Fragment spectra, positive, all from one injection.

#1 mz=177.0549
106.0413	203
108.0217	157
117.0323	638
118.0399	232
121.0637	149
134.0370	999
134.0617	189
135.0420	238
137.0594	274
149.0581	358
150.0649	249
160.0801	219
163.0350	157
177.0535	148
The ion is C10H9O3+. Elutes at 2.2 min. Energy setting: 15.
Fragment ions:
177.0535 precursor
121.0637 C8H9O+ loss of C2O2
117.0323 C8H5O+ loss of C2H4O2

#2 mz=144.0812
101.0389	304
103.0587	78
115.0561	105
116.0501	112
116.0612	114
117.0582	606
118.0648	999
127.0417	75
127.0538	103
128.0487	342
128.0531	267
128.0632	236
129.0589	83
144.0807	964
The ion is C10H10N+. Elutes at 2.2 min. Energy setting: 15.
Fragment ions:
144.0807 precursor
128.0487 C9H6N+ loss of CH4
127.0538 C10H7+ loss of NH3
118.0648 C8H8N+ loss of C2H2
116.0501 C8H6N+ loss of C2H4
101.0389 C8H5+ loss of C2H5N

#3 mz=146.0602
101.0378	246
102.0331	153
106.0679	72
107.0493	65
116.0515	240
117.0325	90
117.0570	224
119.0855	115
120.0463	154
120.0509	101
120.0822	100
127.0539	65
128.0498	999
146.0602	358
The ion is C9H8NO+. Elutes at 2.5 min. Energy setting: 15.
Fragment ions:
146.0602 precursor
128.0498 C9H6N+ loss of H2O
117.0325 C8H5O+ loss of CH3N
107.0493 C7H7O+ loss of C2HN
102.0331 C7H4N+ loss of C2H4O
101.0378 C8H5+ loss of CH3NO

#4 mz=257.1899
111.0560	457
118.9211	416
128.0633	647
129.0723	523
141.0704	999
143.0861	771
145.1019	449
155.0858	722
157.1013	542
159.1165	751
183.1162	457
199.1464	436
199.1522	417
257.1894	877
The ion is C18H25O+. Elutes at 4.3 min. Energy setting: 15.
Fragment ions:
257.1894 precursor
183.1162 C14H15+ loss of C4H10O
159.1165 C12H15+ loss of C6H10O
157.1013 C12H13+
155.0858 C12H11+
145.1019 C11H13+
143.0861 C11H11+
141.0704 C11H9+

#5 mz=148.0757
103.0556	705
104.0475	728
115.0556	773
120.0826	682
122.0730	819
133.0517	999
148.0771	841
Ion C9H10NO+, likely [M+H]+ of C9H9NO; structure open. Elutes at 4.8 min. Energy setting: 15.
Fragment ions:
148.0771 precursor
103.0556 C8H7+ loss of CH3NO
Structure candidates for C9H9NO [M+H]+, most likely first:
3-methyl-2-oxindole, CC1C(O)=Nc2ccccc21: 15%
6-methyl-1-benzofuran-3-amine, Cc1ccc2c(N)coc2c1: 4%
not listed: 81%

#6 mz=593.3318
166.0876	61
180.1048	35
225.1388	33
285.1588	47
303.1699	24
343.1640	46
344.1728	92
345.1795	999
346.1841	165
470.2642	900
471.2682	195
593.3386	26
Ion C33H45N4O6+, likely [M+H]+ of C33H44N4O6; structure open. Elutes at 6.2 min. Energy setting: 15.
Fragment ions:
593.3386 precursor
470.2642 C26H36N3O5+
285.1588 C17H21N2O2+
166.0876 C9H12NO2+
Structure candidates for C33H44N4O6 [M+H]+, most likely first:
Urobilinogen, CCC1=C(C)C(Cc2[nH]c(Cc3[nH]c(CC4NC(=O)C(C)=C4CC)c(C)c3CCC(=O)O)c(CCC(=O)O)c2C)NC1=O: 49%
CCC1=C(C)C(Cc2[nH]c(Cc3[nH]c(CC4NC(=O)C(CC)=C4C)c(C)c3CCC(=O)O)c(CCC(=O)O)c2C)NC1=O: 3%
CCC=C(C)C(Cc1[nH]c(C=C2N=C(CC3NC(=O)C(C)=C3CC)C(C)=C2CCC(=O)O)c(CCC(=O)O)c1C)NC=O: 3%
not listed: 45%

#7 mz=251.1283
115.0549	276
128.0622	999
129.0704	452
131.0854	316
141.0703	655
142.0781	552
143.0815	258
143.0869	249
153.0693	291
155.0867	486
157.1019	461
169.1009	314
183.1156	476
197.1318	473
The ion is C14H19O4+. Elutes at 6.4 min. Energy setting: 15.
Fragment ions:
169.1009 C13H13+ loss of CH6O4
157.1019 C12H13+ loss of C2H6O4
155.0867 C12H11+ loss of C2H8O4
153.0693 C12H9+ loss of C2H10O4
143.0869 C11H11+
141.0703 C11H9+
131.0854 C10H11+
129.0704 C10H9+
115.0549 C9H7+

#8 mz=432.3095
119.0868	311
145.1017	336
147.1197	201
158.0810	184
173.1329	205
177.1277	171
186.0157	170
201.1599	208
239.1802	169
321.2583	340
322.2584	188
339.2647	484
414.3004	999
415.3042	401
The ion is C26H42NO4+. Elutes at 7.2 min. Energy setting: 15.
Fragment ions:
414.3004 C26H40NO3+ loss of H2O
321.2583 C24H33+
239.1802 C18H23+
177.1277 C12H17O+
173.1329 C13H17+
158.0810 C7H12NO3+
145.1017 C11H13+
119.0868 C9H11+

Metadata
Mass spectrometer: Waters SYNAPT G2-S
